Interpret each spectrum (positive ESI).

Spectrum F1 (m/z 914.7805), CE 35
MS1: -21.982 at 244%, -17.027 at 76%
617.515 266 C39H69O5+
615.498 999 C39H67O5+
603.535 161 C39H71O4+
601.519 229 C39H69O4+
577.518 40 C37H69O4+
351.253 54 C21H35O4+
279.232 54 C18H31O2+
277.216 163 C18H29O2+
121.101 53 C9H13+
95.085 46 C7H11+
What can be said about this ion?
Ion formula probably C57H104NO7+. tR 10.6 min.

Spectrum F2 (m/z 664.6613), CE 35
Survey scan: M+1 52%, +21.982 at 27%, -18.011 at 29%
646.650 367 C43H84NO2+ (H2O lost)
628.639 96 C43H82NO+ (2 H2O lost)
496.270 42
292.300 50 C20H38N+
282.279 118 C18H36NO+
278.284 281 C19H36N+
264.269 999 C18H34N+
252.268 86 C17H34N+
250.253 46 C17H32N+
Identity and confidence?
Lipid: Cer 18:1;O2/25:0 (C43H85NO3, [M+H]+). Double-bond positions are not determined. tR 10.8 min.

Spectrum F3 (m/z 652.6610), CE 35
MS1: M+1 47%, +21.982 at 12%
652.660 237 C42H86NO3+ precursor
634.650 999 C42H84NO2+ (H2O lost)
616.639 49 C42H82NO+ (2 H2O lost)
368.389 195 C24H50NO+
302.305 59 C18H40NO2+
284.295 293 C18H38NO+
266.284 146 C18H36N+
Which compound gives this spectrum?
C42H85NO3, seen as [M+H]+: Cer 42:0;O2. (ceramide). tR 10.7 min.

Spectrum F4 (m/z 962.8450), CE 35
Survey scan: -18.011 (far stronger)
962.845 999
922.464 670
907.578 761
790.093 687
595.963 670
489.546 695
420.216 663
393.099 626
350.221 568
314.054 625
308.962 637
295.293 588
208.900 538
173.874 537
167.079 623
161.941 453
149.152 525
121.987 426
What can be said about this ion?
Unknown. tR 10.9 min.

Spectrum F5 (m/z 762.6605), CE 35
556.038 473
519.443 784 C33H59O4+
500.949 539
491.411 760
465.395 999 C29H53O4+
463.378 642 C29H51O4+
433.762 469
263.276 462
260.832 447
205.241 387
203.079 479
122.058 386
109.101 482 C8H13+
100.112 351
94.049 313
89.060 864
Which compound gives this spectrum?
Composition C47H88NO6+; not identified further. Class: Glycerolipids. tR 10.7 min.

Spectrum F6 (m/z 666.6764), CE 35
666.676 243 C43H88NO3+ precursor
648.665 999 C43H86NO2+ (H2O lost)
621.638 66
382.406 88
370.356 217
369.352 169
368.391 82
354.373 70 C23H48NO+
326.342 72 C21H44NO+
298.310 100 C19H40NO+
284.295 118 C18H38NO+
266.285 71 C18H36N+
133.086 72
109.101 64 C8H13+
95.085 95 C7H11+
89.060 156
83.085 63 C6H11+
81.070 66 C6H9+
Annotation?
Likely formula C43H87NO3 ([M+H]+, ion C43H88NO3+). Class: Sphingolipids. tR 10.9 min.

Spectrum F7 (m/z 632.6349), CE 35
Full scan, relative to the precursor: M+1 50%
632.635 189 C42H82NO2+ precursor
614.624 56 C42H80NO+ (H2O lost)
282.279 93 C18H36NO+
264.269 999 C18H34N+
252.269 93 C17H34N+
What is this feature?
Composition C42H82NO2+; not identified further. Class: Sphingolipids. tR 10.6 min.

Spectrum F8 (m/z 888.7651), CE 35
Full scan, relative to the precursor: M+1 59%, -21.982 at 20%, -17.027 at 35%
617.514 204 C39H69O5+
615.498 713 C39H67O5+
603.536 102 C39H71O4+
591.497 127 C37H67O5+
589.483 999 C37H65O5+
577.519 573 C37H69O4+
575.504 257 C37H67O4+
339.289 64 C21H39O3+
277.216 420 C18H29O2+
179.143 314 C12H19O+
161.132 65 C12H17+
149.132 76 C11H17+
135.117 134 C10H15+
121.101 132 C9H13+
109.101 74 C8H13+
107.085 69 C8H11+
95.085 166 C7H11+
93.070 110 C7H9+
Identity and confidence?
Likely formula C55H98O7 ([M+NH4]+, ion C55H102NO7+). Class: Glycerolipids. tR 10.7 min.

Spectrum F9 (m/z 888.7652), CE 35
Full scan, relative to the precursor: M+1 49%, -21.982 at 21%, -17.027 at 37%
617.515 103 C39H69O5+
615.499 999 C39H67O5+
591.496 93 C37H67O5+
589.483 649 C37H65O5+
587.471 48
577.519 431 C37H69O4+
575.504 270 C37H67O4+
458.125 47
277.216 441 C18H29O2+
249.221 48 C17H29O+
161.133 56 C12H17+
151.112 78 C10H15O+
149.133 48 C11H17+
135.117 66 C10H15+
121.101 49 C9H13+
109.101 70 C8H13+
97.101 48 C7H13+
95.085 88 C7H11+
Identity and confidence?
Likely formula C55H98O7 ([M+NH4]+, ion C55H102NO7+). Class: Glycerolipids. tR 10.8 min.

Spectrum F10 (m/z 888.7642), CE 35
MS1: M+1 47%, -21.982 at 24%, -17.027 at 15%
617.514 384 C39H69O5+
615.499 345 C39H67O5+
603.536 104
591.498 124 C37H67O5+
589.483 999 C37H65O5+
577.517 46
575.503 364 C37H67O4+
279.232 101 C18H31O2+
251.237 73
183.138 95
135.117 45
121.101 49
109.101 59
95.085 95
Identity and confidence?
Tentative: TG 52:4;O (C55H98O7, [M+NH4]+). Compound class: triacylglycerol. tR 10.5 min.

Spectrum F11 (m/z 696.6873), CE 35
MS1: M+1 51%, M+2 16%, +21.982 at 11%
696.686 363 C44H90NO4+ precursor
678.677 999 C44H88NO3+ (H2O lost)
660.666 148 C44H86NO2+ (2 H2O lost)
396.420 56 C26H54NO+
368.390 60 C24H50NO+
346.332 46 C20H44NO3+
328.321 122 C20H42NO2+
310.311 201 C20H40NO+
300.290 93 C18H38NO2+
292.300 127 C20H38N+
282.279 132 C18H36NO+
264.269 115 C18H34N+
Annotation?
Likely formula C44H89NO4 ([M+H]+, ion C44H90NO4+). Class: Sphingolipids. tR 10.7 min.

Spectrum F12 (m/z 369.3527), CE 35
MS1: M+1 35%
369.352 999 C27H45+ precursor
189.163 138 C14H21+ (C13H24 lost)
175.148 309 C13H19+ (C14H26 lost)
161.132 576 C12H17+
149.132 154 C11H17+
147.117 648 C11H15+
135.117 309 C10H15+
131.069 161
121.101 190 C9H13+
119.085 240 C9H11+
109.101 364 C8H13+
107.086 172 C8H11+
105.070 206 C8H9+
97.101 140 C7H13+
95.085 450 C7H11+
83.085 187 C6H11+
81.070 273 C6H9+
69.070 139 C5H9+
What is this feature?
Composition C27H45+; not identified further. Class: Steroids and steroid derivatives. May be an in-source fragment. tR 10.9 min.

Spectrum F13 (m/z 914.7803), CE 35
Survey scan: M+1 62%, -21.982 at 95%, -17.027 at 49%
617.514 172 C39H69O5+
615.498 999 C39H67O5+
603.535 302 C39H71O4+
601.520 79 C39H69O4+
351.253 45 C21H35O4+
339.291 41
277.216 253 C18H29O2+
179.143 174 C12H19O+
135.117 53 C10H15+
121.101 44 C9H13+
95.085 57 C7H11+
93.070 49 C7H9+
What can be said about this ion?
Ion formula probably C57H104NO7+. tR 10.7 min.

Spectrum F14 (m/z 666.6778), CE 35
666.673 226 C43H88NO3+ precursor
648.666 999 C43H86NO2+ (H2O lost)
535.931 94
382.402 111
370.356 455
369.352 705
364.395 157
311.295 136 C20H39O2+
284.296 111
177.112 113
149.133 123 C11H17+
135.117 126 C10H15+
133.086 179
109.101 181 C8H13+
95.085 171 C7H11+
89.060 454
87.044 150 C4H7O2+
81.070 184 C6H9+
Identity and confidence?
Likely formula C43H87NO3 ([M+H]+, ion C43H88NO3+). Class: Sphingolipids. tR 10.9 min.

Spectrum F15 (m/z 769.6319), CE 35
769.634 374 C47H86NaO6+ precursor
726.052 63
397.244 101
389.339 78 C24H46NaO2+
385.368 77 C24H49O3+
353.217 76
341.342 102 C22H45O2+
309.192 95
283.176 78
221.138 265
199.125 75
177.112 517
161.117 64 C8H17O3+
133.086 999
117.091 121 C6H13O2+
89.060 985
87.044 263 C4H7O2+
85.101 106 C6H13+
Best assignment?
Ion formula probably C47H86NaO6+. tR 11.0 min.

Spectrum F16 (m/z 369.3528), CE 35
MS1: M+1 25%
369.353 999 C27H45+ precursor
175.148 135 C13H19+ (C14H26 lost)
161.132 484 C12H17+
149.132 230 C11H17+
147.117 639 C11H15+
135.117 390 C10H15+
133.101 195
130.065 366
123.117 192 C9H15+
119.086 200 C9H11+
109.101 450 C8H13+
107.085 244 C8H11+
105.070 302 C8H9+
95.085 515 C7H11+
93.070 212 C7H9+
83.085 141 C6H11+
81.070 430 C6H9+
69.070 150 C5H9+
Which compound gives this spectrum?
Composition C27H45+; not identified further. Class: Steroids and steroid derivatives. tR 10.6 min.

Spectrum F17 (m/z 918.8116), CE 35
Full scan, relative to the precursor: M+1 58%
883.775 442 C57H103O6+ (H2O + NH3 lost)
865.765 95 C57H101O5+ (2 H2O + NH3 lost)
619.523 51
618.517 44
617.514 174 C39H69O5+
603.535 433 C39H71O4+
601.519 999 C39H69O4+
599.506 51
591.498 130 C37H67O5+
577.518 105 C37H69O4+
527.483 48 C36H63O2+
339.290 102 C21H39O3+
263.237 56 C18H31O+
135.117 59 C10H15+
121.101 55 C9H13+
109.101 66 C8H13+
95.085 137 C7H11+
What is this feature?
Composition C57H108NO7+; not identified further. Class: Glycerolipids. tR 10.9 min.

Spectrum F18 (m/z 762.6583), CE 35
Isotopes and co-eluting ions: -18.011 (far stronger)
601.516 417
491.410 686 C31H55O4+
476.879 288
465.395 999 C29H53O4+
463.378 695 C29H51O4+
455.511 287
411.336 301
340.421 285
293.043 245
238.786 223
173.928 226
141.066 216
134.134 204
133.086 245
122.114 177
97.076 534
95.086 249 C7H11+
89.060 320
Annotation?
triacylglycerol; TG 44:3; C47H84O6; [M+NH4]+. Sum composition; the individual chains are not resolved. tR 10.5 min.

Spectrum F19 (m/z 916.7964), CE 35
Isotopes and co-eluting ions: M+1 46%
881.760 634 C57H101O6+ (H2O + NH3 lost)
863.749 127 C57H99O5+ (2 H2O + NH3 lost)
617.511 149
615.498 470
603.535 472
601.520 188 C39H69O4+
599.504 999 C39H67O4+
589.483 498 C37H65O5+
577.519 111
339.290 110 C21H39O3+
317.247 99 C21H33O2+
277.216 149
261.221 415 C18H29O+
243.211 136 C18H27+
135.117 124 C10H15+
121.101 116
95.085 169
93.070 102
Which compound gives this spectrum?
[M+NH4]+ of C57H102O7. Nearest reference: TG 54:4;O; the fit is partial. Class: triacylglycerol. tR 10.6 min.

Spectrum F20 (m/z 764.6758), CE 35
584.290 108
547.473 420 C35H63O4+
521.457 409 C33H61O4+
519.443 210
493.426 999 C31H57O4+
465.395 335 C29H53O4+
416.075 110
396.775 109
270.121 95
219.078 100
191.842 97
178.000 90
172.846 85
168.897 82
168.200 88
121.101 96 C9H13+
99.139 72
95.085 147 C7H11+
Annotation?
Level 3: TG 44:2 | C47H86O6 | [M+NH4]+. tR 10.9 min.

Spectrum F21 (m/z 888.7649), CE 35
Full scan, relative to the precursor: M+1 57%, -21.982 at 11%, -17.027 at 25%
617.514 102 C39H69O5+
615.498 896 C39H67O5+
591.500 70 C37H67O5+
589.483 819 C37H65O5+
577.519 738 C37H69O4+
575.504 245 C37H67O4+
339.290 66 C21H39O3+
277.216 999 C18H29O2+
259.206 62 C18H27O+
179.143 109 C12H19O+
161.132 70 C12H17+
151.112 121 C10H15O+
135.117 88 C10H15+
121.101 97 C9H13+
109.101 69 C8H13+
107.085 75 C8H11+
95.085 110 C7H11+
93.070 76 C7H9+
Identity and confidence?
Likely formula C55H98O7 ([M+NH4]+, ion C55H102NO7+). Class: Glycerolipids. tR 10.7 min.

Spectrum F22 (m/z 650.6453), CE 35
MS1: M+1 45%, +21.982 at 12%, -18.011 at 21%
632.634 289 C42H82NO2+ (H2O lost)
614.624 69 C42H80NO+ (2 H2O lost)
282.279 117 C18H36NO+
264.269 999 C18H34N+
252.269 74 C17H34N+
82.065 41 C5H8N+
Best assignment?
Head-group and chain ions give ceramide: Cer 18:1;O2/24:0, C42H83NO3, [M+H]+. Double-bond positions are not determined. tR 10.6 min.

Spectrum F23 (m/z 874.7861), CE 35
716.368 403
601.518 999 C39H69O4+
577.519 797 C37H69O4+
575.507 844
466.255 319
415.353 380
386.677 400
148.051 253 C9H8O2+•
121.101 330 C9H13+
114.995 229
95.085 293 C7H11+
Annotation?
Likely formula C55H100O6 ([M+NH4]+, ion C55H104NO6+). Class: Glycerolipids. tR 10.9 min.

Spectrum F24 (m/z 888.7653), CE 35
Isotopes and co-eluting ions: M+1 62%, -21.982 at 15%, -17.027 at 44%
617.514 227 C39H69O5+
615.498 999 C39H67O5+
603.535 78 C39H71O4+
591.500 148 C37H67O5+
589.483 987 C37H65O5+
577.518 245 C37H69O4+
575.503 253 C37H67O4+
339.288 69 C21H39O3+
279.232 76 C18H31O2+
277.216 257 C18H29O2+
183.137 49 C11H19O2+
179.143 161 C12H19O+
135.117 92 C10H15+
121.101 102 C9H13+
109.101 90 C8H13+
107.085 61 C8H11+
95.085 91 C7H11+
93.070 71 C7H9+
Best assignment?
Likely formula C55H98O7 ([M+NH4]+, ion C55H102NO7+). Class: Glycerolipids. tR 10.6 min.

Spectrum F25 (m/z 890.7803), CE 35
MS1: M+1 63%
617.514 999 C39H69O5+
591.498 673 C37H67O5+
589.482 41 C37H65O5+
577.519 526 C37H69O4+
339.290 48 C21H39O3+
313.273 44 C19H37O3+
279.232 153 C18H31O2+
251.237 136 C17H31O+
183.138 192 C11H19O2+
169.158 60 C11H21O+
153.127 52 C10H17O+
135.117 58 C10H15+
109.101 79 C8H13+
95.085 107 C7H11+
Annotation?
Likely formula C55H100O7 ([M+NH4]+, ion C55H104NO7+). Class: Glycerolipids. tR 11.0 min.

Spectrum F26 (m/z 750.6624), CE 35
709.380 518
603.532 391
571.368 301
451.378 999 C28H51O4+
286.743 275
285.986 394
186.955 253
128.086 186
95.085 253 C7H11+
Best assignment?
triacylglycerol; TG 43:2; C46H84O6; [M+NH4]+. tR 10.8 min.

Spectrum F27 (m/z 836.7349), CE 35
778.692 275 C48H92NO6+ (C3H6O lost)
712.224 159
591.498 250 C37H67O5+
563.467 999 C35H63O5+
549.488 478 C35H65O4+
547.470 220 C35H63O4+
523.472 171 C33H63O4+
521.460 291
359.191 172
221.138 188
177.112 378
135.117 215 C10H15+
133.086 596
130.065 299
117.090 144 C6H13O2+
109.101 178 C8H13+
95.086 232 C7H11+
89.060 690
What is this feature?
Composition C51H98NO7+; not identified further. Class: Glycerolipids. tR 10.6 min.

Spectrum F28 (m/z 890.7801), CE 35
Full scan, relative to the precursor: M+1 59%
619.529 44 C39H71O5+
617.514 999 C39H69O5+
603.534 64 C39H71O4+
591.498 754 C37H67O5+
589.482 66 C37H65O5+
577.519 596 C37H69O4+
575.503 44 C37H67O4+
279.232 142 C18H31O2+
265.253 52 C18H33O+
251.237 85 C17H31O+
183.138 106 C11H19O2+
169.122 82 C10H17O2+
135.117 67 C10H15+
123.117 52 C9H15+
121.101 53 C9H13+
109.101 82 C8H13+
95.085 132 C7H11+
Identity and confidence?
Likely formula C55H100O7 ([M+NH4]+, ion C55H104NO7+). Class: Glycerolipids. tR 10.9 min.

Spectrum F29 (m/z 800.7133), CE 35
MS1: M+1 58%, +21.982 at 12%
800.713 999 C51H94NO5+ precursor
782.702 477 C51H92NO4+ (H2O lost)
764.691 161 C51H90NO3+ (2 H2O lost)
746.683 96 C51H88NO2+ (3 H2O lost)
728.671 74 C51H86NO+ (H8O4 lost)
544.473 71 C35H62NO3+
526.462 57 C35H60NO2+
491.425 39
473.414 40
298.274 59 C18H36NO2+
256.263 205 C16H34NO+
199.148 59 C15H19+
191.179 64 C14H23+
163.148 53 C12H19+
121.101 40 C9H13+
109.101 50 C8H13+
95.085 67 C7H11+
89.060 46
Annotation?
Likely formula C51H93NO5 ([M+H]+, ion C51H94NO5+). tR 10.8 min.

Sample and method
Organism or sample type: Homo sapiens
Acquired on: Obitrap ID-X Tribrid
Study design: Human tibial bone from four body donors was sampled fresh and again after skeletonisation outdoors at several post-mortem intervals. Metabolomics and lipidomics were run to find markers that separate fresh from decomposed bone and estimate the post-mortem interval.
Sample: time: 834 days post-mortem; material: tibial bone; method: reversed-phase C18, positive ESI, lipidomics; decomposition stage: Skeletonised; clinical group: deceased body donor
Project: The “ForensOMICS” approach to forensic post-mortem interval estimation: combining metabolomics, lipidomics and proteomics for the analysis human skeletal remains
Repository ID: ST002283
